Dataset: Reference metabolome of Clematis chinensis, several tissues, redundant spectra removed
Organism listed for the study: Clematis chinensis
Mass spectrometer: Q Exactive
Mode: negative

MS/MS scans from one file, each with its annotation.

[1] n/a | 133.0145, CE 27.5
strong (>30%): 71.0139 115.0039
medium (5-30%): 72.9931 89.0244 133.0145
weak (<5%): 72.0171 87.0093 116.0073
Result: Ion formula C4H5O5-; adduct and structure open. Confidence 1.00.
Assigned peaks: 71.0139 C3H3O2- loss of CH2O3 | 72.9931 C2HO3- loss of C2H4O2 | 89.0244 C3H5O3- loss of CO2 | 115.0039 C4H3O4- loss of H2O | 133.0145 precursor

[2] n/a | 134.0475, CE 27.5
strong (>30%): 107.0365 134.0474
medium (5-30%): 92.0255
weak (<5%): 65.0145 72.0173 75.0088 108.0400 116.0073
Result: [M-H]- of Adenine (C5H5N5); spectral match. c1nc2c(N)ncnc2[nH]1.
Assigned peaks: 65.0145 C3HN2- loss of C2H3N3 | 92.0255 C4H2N3- loss of CH2N2 | 107.0365 C4H3N4- loss of HCN | 134.0474 precursor

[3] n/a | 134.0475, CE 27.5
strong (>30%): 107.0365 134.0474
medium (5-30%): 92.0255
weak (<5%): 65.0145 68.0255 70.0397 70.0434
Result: Adenine, C5H5N5, [M-H]-, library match (level 2). SMILES Nc1ncnc2[nH]cnc12.
Assigned peaks: 65.0145 C3HN2- loss of C2H3N3 | 92.0255 C4H2N3- loss of CH2N2 | 107.0365 C4H3N4- loss of HCN | 134.0474 precursor

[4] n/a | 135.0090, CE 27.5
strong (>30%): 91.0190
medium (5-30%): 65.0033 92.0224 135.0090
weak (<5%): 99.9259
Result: C7H3O3-; most likely C7H4O3 as [M-H]-. No structure assigned. Confidence 0.91.
Assigned peaks: 65.0033 C4HO- loss of C3H2O2 | 135.0090 precursor
Candidates for C7H4O3 [M-H]-, with the chance of each: 7-oxabicyclo[2.2.1]hepta-1,3,5-triene-2-carboxylic acid, O=C(O)c1cc2ccc1o2 (0.06) | 7-oxabicyclo[4.1.0]hepta-1(6),2,4-triene-3-carboxylic acid, O=C(O)c1ccc2c(c1)O2 (0.05) | 5-ethynylfuran-2-carboxylic acid, C#Cc1ccc(C(=O)O)o1 (0.03) | something else (0.86)

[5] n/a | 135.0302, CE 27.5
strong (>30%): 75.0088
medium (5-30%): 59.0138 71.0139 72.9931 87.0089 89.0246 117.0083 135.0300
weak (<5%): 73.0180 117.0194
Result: Putatively Threonic acid (C4H8O5, [M-H]-): O=C(O)C(O)C(O)CO.
Assigned peaks: 59.0138 C2H3O2- acetate or sugar cross-ring ion | 71.0139 C3H3O2- loss of CH2O2 + H2O | 72.9931 C2HO3- loss of C2H6O2 | 75.0088 C2H3O3- loss of C2H4O2 | 87.0089 C3H3O3- loss of CH4O2 | 89.0246 C3H5O3- loss of CH2O2 | 117.0194 C4H5O4- loss of H2O | 135.0300 precursor

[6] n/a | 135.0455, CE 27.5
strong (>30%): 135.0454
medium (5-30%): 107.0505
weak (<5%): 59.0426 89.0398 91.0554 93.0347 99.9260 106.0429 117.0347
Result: Ion formula C8H7O2-; adduct and structure open. Confidence 1.00.
Assigned peaks: 89.0398 C7H5- loss of CH2O2 | 91.0554 C7H7- loss of CO2 | 93.0347 C6H5O- loss of C2H2O | 106.0429 C7H6O-• | 107.0505 C7H7O- loss of CO | 117.0347 C8H5O- loss of H2O | 135.0454 precursor

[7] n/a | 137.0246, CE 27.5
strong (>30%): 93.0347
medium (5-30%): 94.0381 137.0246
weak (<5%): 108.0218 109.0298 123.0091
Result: Formula only (level 4): ion C7H5O3-; adduct uncertain.
Assigned peaks: 93.0347 C6H5O- loss of CO2 | 137.0246 precursor

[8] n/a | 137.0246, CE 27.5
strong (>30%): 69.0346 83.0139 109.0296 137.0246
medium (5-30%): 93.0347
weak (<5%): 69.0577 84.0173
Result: Ion formula C7H5O3-; adduct and structure open. Confidence 1.00.
Assigned peaks: 83.0139 C4H3O2- loss of C3H2O | 93.0347 C6H5O- loss of CO2 | 109.0296 C6H5O2- loss of CO | 137.0246 precursor

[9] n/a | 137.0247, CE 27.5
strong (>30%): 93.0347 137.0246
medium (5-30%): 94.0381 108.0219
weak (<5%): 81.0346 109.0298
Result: [M-H]- of 4-Hydroxybenzoic acid (C7H6O3); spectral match. O=C(O)c1ccc(O)cc1.
Assigned peaks: 81.0346 C5H5O- loss of C2O2 | 93.0347 C6H5O- loss of CO2 | 109.0298 C6H5O2- loss of CO | 137.0246 precursor

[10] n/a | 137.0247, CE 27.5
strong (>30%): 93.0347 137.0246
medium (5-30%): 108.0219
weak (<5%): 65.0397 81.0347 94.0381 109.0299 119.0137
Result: Putatively 4-Hydroxybenzoic acid (C7H6O3, [M-H]-): O=C(O)c1ccc(O)cc1.
Assigned peaks: 65.0397 C5H5- loss of C2O3 | 81.0347 C5H5O- loss of C2O2 | 93.0347 C6H5O- loss of CO2 | 108.0219 C6H4O2-• | 109.0299 C6H5O2- loss of CO | 137.0246 precursor

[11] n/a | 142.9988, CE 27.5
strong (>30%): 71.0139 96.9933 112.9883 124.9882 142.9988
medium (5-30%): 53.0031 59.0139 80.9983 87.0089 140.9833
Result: Ion formula C5H3O5-; adduct and structure open. Confidence 0.99.
Assigned peaks: 53.0031 C3HO- loss of C2H2O4 | 59.0139 C2H3O2- loss of C3O3 | 71.0139 C3H3O2- loss of C2O3 | 80.9983 C4HO2- loss of CH2O3 | 87.0089 C3H3O3- loss of C2O2 | 96.9933 C4HO3- loss of CH2O2 | 112.9883 C4HO4- loss of CH2O | 142.9988 precursor

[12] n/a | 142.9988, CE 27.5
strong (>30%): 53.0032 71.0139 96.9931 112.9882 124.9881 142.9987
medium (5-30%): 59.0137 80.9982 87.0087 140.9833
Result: Ion formula C5H3O5-; adduct and structure open. Confidence 0.99.
Assigned peaks: 53.0032 C3HO- loss of C2H2O4 | 59.0137 C2H3O2- loss of C3O3 | 71.0139 C3H3O2- loss of C2O3 | 80.9982 C4HO2- loss of CH2O3 | 87.0087 C3H3O3- loss of C2O2 | 96.9931 C4HO3- loss of CH2O2 | 112.9882 C4HO4- loss of CH2O | 142.9987 precursor

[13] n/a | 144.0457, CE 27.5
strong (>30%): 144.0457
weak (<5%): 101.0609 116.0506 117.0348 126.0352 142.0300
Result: C9H6NO-; most likely C9H7NO as [M-H]-. No structure assigned. Confidence 0.98.
Assigned peaks: 116.0506 C8H6N- loss of CO | 117.0348 C8H5O- loss of HCN | 144.0457 precursor

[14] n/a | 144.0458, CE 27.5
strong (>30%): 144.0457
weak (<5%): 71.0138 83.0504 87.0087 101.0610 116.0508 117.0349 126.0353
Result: C9H6NO-; most likely C9H7NO as [M-H]-. No structure assigned. Confidence 0.92.
Assigned peaks: 116.0508 C8H6N- loss of CO | 117.0349 C8H5O- loss of HCN | 144.0457 precursor
Candidates for C9H7NO [M-H]-, with the chance of each: Indole-3-carboxaldehyde, O=Cc1c[nH]c2ccccc12 (0.22) | 2-Hydroxyquinoline, O=c1ccc2ccccc2[nH]1 (0.06) | Benzoylacetonitrile, N#CCC(=O)c1ccccc1 (0.04) | Quinoline N-oxide, [O-][n+]1cccc2ccccc21 (0.04) | something else (0.64)

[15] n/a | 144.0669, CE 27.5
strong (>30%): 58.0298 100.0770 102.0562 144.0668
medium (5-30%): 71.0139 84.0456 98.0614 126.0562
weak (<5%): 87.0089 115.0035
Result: [M-H]-, C6H11NO3, CC(=O)NCCCC(=O)O, 4-acetamidobutanoate [level 2].
Assigned peaks: 58.0298 C2H4NO- loss of C4H6O2 | 84.0456 C4H6NO- loss of C2H4O2 | 98.0614 C5H8NO- loss of CH2O2 | 100.0770 C5H10NO- loss of CO2 | 102.0562 C4H8NO2- loss of C2H2O | 126.0562 C6H8NO2- loss of H2O | 144.0668 precursor

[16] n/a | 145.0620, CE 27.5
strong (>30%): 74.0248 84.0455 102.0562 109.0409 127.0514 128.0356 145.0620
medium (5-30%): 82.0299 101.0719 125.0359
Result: C5H10N2O3, seen as [M-H]-. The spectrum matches Glutamine, N=C(O)CCC(N)C(=O)O (MSI level 2).
Assigned peaks: 74.0248 C2H4NO2- glycinate | 82.0299 C4H4NO- loss of CH5NO2 | 84.0455 C4H6NO- loss of CH3NO2 | 101.0719 C4H9N2O- loss of CO2 | 102.0562 C4H8NO2- loss of HNCO | 109.0409 C5H5N2O- loss of 2 H2O | 127.0514 C5H7N2O2- loss of H2O | 128.0356 C5H6NO3- loss of NH3 | 145.0620 precursor

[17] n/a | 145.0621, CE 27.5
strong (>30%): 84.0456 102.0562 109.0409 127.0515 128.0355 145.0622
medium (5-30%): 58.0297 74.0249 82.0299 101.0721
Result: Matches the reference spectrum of Glutamine. Formula C5H10N2O3, ion [M-H]-, structure N=C(O)CCC(N)C(=O)O.
Assigned peaks: 58.0297 C2H4NO- loss of C3H5NO2 | 74.0249 C2H4NO2- glycinate | 82.0299 C4H4NO- loss of CH5NO2 | 84.0456 C4H6NO- loss of CH3NO2 | 101.0721 C4H9N2O- loss of CO2 | 102.0562 C4H8NO2- loss of HNCO | 109.0409 C5H5N2O- loss of 2 H2O | 127.0515 C5H7N2O2- loss of H2O | 128.0355 C5H6NO3- loss of NH3 | 145.0622 precursor

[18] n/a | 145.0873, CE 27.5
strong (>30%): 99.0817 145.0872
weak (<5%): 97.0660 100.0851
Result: Ion formula C7H13O3-; adduct and structure open. Confidence 1.00.
Assigned peaks: 99.0817 C6H11O- loss of CH2O2 | 145.0872 precursor

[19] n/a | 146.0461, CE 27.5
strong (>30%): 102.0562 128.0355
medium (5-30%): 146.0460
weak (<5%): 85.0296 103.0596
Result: [M-H]- of C5H9NO4: glutamic acid, NC(CCC(=O)O)C(=O)O. Confidence 0.96.
Assigned peaks: 102.0562 C4H8NO2- loss of CO2 | 128.0355 C5H6NO3- loss of H2O | 146.0460 precursor
Candidates for C5H9NO4 [M-H]-, with the chance of each: glutamic acid, NC(CCC(=O)O)C(=O)O (0.96) | something else (0.04)

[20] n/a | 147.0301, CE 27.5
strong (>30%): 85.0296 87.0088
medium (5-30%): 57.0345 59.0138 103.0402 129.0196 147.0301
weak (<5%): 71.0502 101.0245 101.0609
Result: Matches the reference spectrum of Citramalic acid. Formula C5H8O5, ion [M-H]-, structure CC(O)(CC(=O)O)C(=O)O.
Assigned peaks: 57.0345 C3H5O- loss of C2H2O4 | 59.0138 C2H3O2- acetate or sugar cross-ring ion | 85.0296 C4H5O2- loss of CH2O3 | 87.0088 C3H3O3- loss of C2H4O2 | 101.0245 C4H5O3- loss of CH2O2 | 103.0402 C4H7O3- loss of CO2 | 129.0196 C5H5O4- loss of H2O | 147.0301 precursor

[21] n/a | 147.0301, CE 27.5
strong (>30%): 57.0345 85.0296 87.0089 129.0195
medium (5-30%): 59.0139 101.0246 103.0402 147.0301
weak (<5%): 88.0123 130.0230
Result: Citramalic acid, C5H8O5, [M-H]-, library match (level 2). SMILES OC(C)(CC(=O)O)C(=O)O Alternative with the same formula: 3-Hydroxyglutaric acid (O=C(O)CC(O)CC(=O)O).
Assigned peaks: 57.0345 C3H5O- loss of C2H2O4 | 59.0139 C2H3O2- loss of C3H4O3 | 85.0296 C4H5O2- loss of CH2O3 | 87.0089 C3H3O3- loss of C2H4O2 | 101.0246 C4H5O3- loss of CH2O2 | 103.0402 C4H7O3- loss of CO2 | 129.0195 C5H5O4- loss of H2O | 147.0301 precursor

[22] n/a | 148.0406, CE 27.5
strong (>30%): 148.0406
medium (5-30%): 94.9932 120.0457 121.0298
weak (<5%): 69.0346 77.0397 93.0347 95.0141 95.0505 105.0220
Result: C8H6NO2-; most likely C8H7NO2 as [M-H]-. No structure assigned. Confidence 0.99.
Assigned peaks: 77.0397 C6H5- loss of C2HNO2 | 93.0347 C6H5O- loss of C2HNO | 95.0141 C5H3O2- loss of C3H3N | 120.0457 C7H6NO- loss of CO | 121.0298 C7H5O2- loss of HCN | 148.0406 precursor
Candidates for C8H7NO2 [M-H]-, with the chance of each: 2H-isoindole-1,6-diol, Oc1ccc2c[nH]c(O)c2c1 (0.14) | 2-imino-3H-1-benzofuran-5-ol, N=C1Cc2cc(O)ccc2O1 (0.08) | 5-Hydroxyoxindole, O=C1Cc2cc(O)ccc2N1 (0.07) | 2-amino-1-benzofuran-6-ol, Nc1cc2ccc(O)cc2o1 (0.04) | 5,6-Dihydroxyindole, Oc1cc2cc[nH]c2cc1O (0.03) | something else (0.64)

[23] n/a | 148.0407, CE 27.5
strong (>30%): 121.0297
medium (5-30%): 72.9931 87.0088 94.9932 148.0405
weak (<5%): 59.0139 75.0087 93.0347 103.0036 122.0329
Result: C8H6NO2-; most likely C8H7NO2 as [M-H]-. No structure assigned. Confidence 0.95.
Assigned peaks: 59.0139 C2H3O2- loss of C6H3N | 93.0347 C6H5O- loss of C2HNO | 121.0297 C7H5O2- loss of HCN | 148.0405 precursor
Candidates for C8H7NO2 [M-H]-, with the chance of each: 2-hydroxyimino-1-phenylethanone, O=C(C=NO)c1ccccc1 (0.12) | something else (0.88)

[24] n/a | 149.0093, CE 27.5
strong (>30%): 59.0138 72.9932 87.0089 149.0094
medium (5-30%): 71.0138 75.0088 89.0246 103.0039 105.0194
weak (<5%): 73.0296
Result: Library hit: Tartaric acid; C4H6O6; [M-H]-; O=C(O)C(O)C(O)C(=O)O.
Assigned peaks: 59.0138 C2H3O2- acetate or sugar cross-ring ion | 72.9932 C2HO3- loss of C2H4O3 | 75.0088 C2H3O3- loss of C2H2O3 | 87.0089 C3H3O3- loss of CH2O3 | 103.0039 C3H3O4- loss of CH2O2 | 105.0194 C3H5O4- loss of CO2 | 149.0094 precursor

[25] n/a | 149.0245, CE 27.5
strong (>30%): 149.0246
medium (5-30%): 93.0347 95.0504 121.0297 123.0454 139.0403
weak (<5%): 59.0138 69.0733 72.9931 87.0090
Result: Ion formula C8H5O3-; adduct and structure open. Confidence 1.00.
Assigned peaks: 72.9931 C2HO3- loss of C6H4 | 93.0347 C6H5O- loss of C2O2 | 121.0297 C7H5O2- loss of CO | 149.0246 precursor

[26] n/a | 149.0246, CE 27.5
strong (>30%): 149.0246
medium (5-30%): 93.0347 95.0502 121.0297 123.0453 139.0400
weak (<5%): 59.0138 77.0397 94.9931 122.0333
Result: Ion formula C8H5O3-; adduct and structure open. Confidence 1.00.
Assigned peaks: 77.0397 C6H5- loss of C2O3 | 93.0347 C6H5O- loss of C2O2 | 121.0297 C7H5O2- loss of CO | 149.0246 precursor

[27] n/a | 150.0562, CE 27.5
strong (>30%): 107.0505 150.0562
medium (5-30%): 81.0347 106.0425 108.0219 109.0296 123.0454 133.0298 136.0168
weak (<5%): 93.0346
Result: C8H8NO2-; most likely C8H9NO2 as [M-H]-. No structure assigned. Confidence 0.98.
Assigned peaks: 81.0347 C5H5O- loss of C3H3NO | 93.0346 C6H5O- loss of C2H3NO | 106.0425 C7H6O-• | 107.0505 C7H7O- loss of HNCO | 108.0219 C6H4O2-• | 109.0296 C6H5O2- loss of C2H3N | 123.0454 C7H7O2- loss of HCN | 133.0298 C8H5O2- loss of NH3 | 150.0562 precursor
Candidates for C8H9NO2 [M-H]-, with the chance of each: 4-Hydroxyphenylacetamide, NC(=O)Cc1ccc(O)cc1 (0.20) | 2-(6-oxocyclohexa-2,4-dien-1-yl)acetamide, NC(=O)CC1C=CC=CC1=O (0.06) | something else (0.74)

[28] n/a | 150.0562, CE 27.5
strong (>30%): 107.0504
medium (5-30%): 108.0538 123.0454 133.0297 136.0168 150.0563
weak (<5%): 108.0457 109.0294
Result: C8H8NO2-; most likely C8H9NO2 as [M-H]-. No structure assigned. Confidence 0.97.
Assigned peaks: 107.0504 C7H7O- loss of HNCO | 123.0454 C7H7O2- loss of HCN | 133.0297 C8H5O2- loss of NH3 | 150.0563 precursor
Candidates for C8H9NO2 [M-H]-, with the chance of each: 4-Hydroxyphenylacetamide, NC(=O)Cc1ccc(O)cc1 (0.20) | 2-(6-oxocyclohexa-2,4-dien-1-yl)acetamide, NC(=O)CC1C=CC=CC1=O (0.06) | something else (0.74)

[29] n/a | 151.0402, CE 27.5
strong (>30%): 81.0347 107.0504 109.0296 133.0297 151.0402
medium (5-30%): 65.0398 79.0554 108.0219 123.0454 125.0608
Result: Ion formula C8H7O3-; adduct and structure open. Confidence 1.00.
Assigned peaks: 65.0398 C5H5- loss of C3H2O3 | 79.0554 C6H7- loss of C2O3 | 81.0347 C5H5O- loss of C3H2O2 | 107.0504 C7H7O- loss of CO2 | 109.0296 C6H5O2- loss of C2H2O | 123.0454 C7H7O2- loss of CO | 133.0297 C8H5O2- loss of H2O | 151.0402 precursor

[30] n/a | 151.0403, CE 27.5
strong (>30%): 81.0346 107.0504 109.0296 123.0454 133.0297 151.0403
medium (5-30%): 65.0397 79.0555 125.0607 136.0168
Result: Ion formula C8H7O3-; adduct and structure open. Confidence 1.00.
Assigned peaks: 65.0397 C5H5- loss of C3H2O3 | 79.0555 C6H7- loss of C2O3 | 81.0346 C5H5O- loss of C3H2O2 | 107.0504 C7H7O- loss of CO2 | 109.0296 C6H5O2- loss of C2H2O | 123.0454 C7H7O2- loss of CO | 133.0297 C8H5O2- loss of H2O | 136.0168 C7H4O3-• | 151.0403 precursor

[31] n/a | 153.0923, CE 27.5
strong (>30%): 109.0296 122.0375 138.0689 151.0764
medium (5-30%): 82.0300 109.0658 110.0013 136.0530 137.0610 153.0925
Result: Ion formula C9H13O2-; adduct and structure open. Confidence 1.00.
Assigned peaks: 109.0296 C6H5O2- loss of C3H8 | 109.0658 C7H9O- loss of C2H4O | 137.0610 C8H9O2- loss of CH4 | 138.0689 C8H10O2-• | 153.0925 precursor

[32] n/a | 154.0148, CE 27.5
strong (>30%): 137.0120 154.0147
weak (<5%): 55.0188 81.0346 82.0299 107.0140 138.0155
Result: C6H4NO4-; most likely C6H5NO4 as [M-H]-. No structure assigned. Confidence 0.99.
Candidates for C6H5NO4 [M-H]-, with the chance of each: 2,4-Dihydroxy-nitrophenol, O=[N+]([O-])c1ccc(O)cc1O (0.21) | 4-hydroxy-3-nitrocyclohexa-2,5-dien-1-one, O=C1C=CC(O)C([N+](=O)[O-])=C1 (0.09) | 2-nitrobenzene-1,3-diol, O=[N+]([O-])c1c(O)cccc1O (0.05) | 3-nitrobenzene-1,2-diol, O=[N+]([O-])c1cccc(O)c1O (0.04) | something else (0.61)

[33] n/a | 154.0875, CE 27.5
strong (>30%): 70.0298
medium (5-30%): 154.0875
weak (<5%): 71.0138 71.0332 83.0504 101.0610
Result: C8H12NO2-; most likely C8H13NO2 as [M-H]-. No structure assigned. Confidence 0.96.
Assigned peaks: 70.0298 C3H4NO- loss of C5H8O | 154.0875 precursor

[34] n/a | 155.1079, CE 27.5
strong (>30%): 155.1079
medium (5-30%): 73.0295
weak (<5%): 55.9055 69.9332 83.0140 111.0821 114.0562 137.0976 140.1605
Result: C9H15O2-; most likely C9H16O2 as [M-H]-. No structure assigned. Confidence 0.98.
Assigned peaks: 73.0295 C3H5O2- loss of C6H10 | 83.0140 C4H3O2- loss of C5H12 | 111.0821 C7H11O- loss of C2H4O | 137.0976 C9H13O- loss of H2O | 155.1079 precursor
Candidates for C9H16O2 [M-H]-, with the chance of each: 2,6-Dimethyl-5-heptenoic acid, CC(C)=CCCC(C)C(=O)O (0.06) | something else (0.94)

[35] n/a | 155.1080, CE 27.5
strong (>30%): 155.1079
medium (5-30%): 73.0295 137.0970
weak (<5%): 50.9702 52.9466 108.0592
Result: C9H15O2-; most likely C9H16O2 as [M-H]-. No structure assigned. Confidence 0.94.
Assigned peaks: 73.0295 C3H5O2- loss of C6H10 | 137.0970 C9H13O- loss of H2O | 155.1079 precursor

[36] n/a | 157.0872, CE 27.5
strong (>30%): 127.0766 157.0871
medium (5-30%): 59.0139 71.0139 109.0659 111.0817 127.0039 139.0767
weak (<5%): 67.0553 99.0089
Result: Ion formula C8H13O3-; adduct and structure open. Confidence 1.00.
Assigned peaks: 59.0139 C2H3O2- loss of C6H10O | 67.0553 C5H7- loss of C3H6O3 | 71.0139 C3H3O2- loss of C5H10O | 99.0089 C4H3O3- loss of C4H10 | 109.0659 C7H9O- loss of CH4O2 | 111.0817 C7H11O- loss of CH2O2 | 127.0766 C7H11O2- loss of CH2O | 139.0767 C8H11O2- loss of H2O | 157.0871 precursor

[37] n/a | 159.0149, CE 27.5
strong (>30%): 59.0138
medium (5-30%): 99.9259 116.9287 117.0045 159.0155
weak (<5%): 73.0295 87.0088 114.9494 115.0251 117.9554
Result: No confident match or formula.

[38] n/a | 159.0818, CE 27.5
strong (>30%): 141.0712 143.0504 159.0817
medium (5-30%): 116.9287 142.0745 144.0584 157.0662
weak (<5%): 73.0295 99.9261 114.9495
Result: C11H11O-; most likely C11H12O as [M-H]-. No structure assigned. Confidence 0.97.
Assigned peaks: 141.0712 C11H9- loss of H2O | 143.0504 C10H7O- loss of CH4 | 144.0584 C10H8O-• | 159.0817 precursor
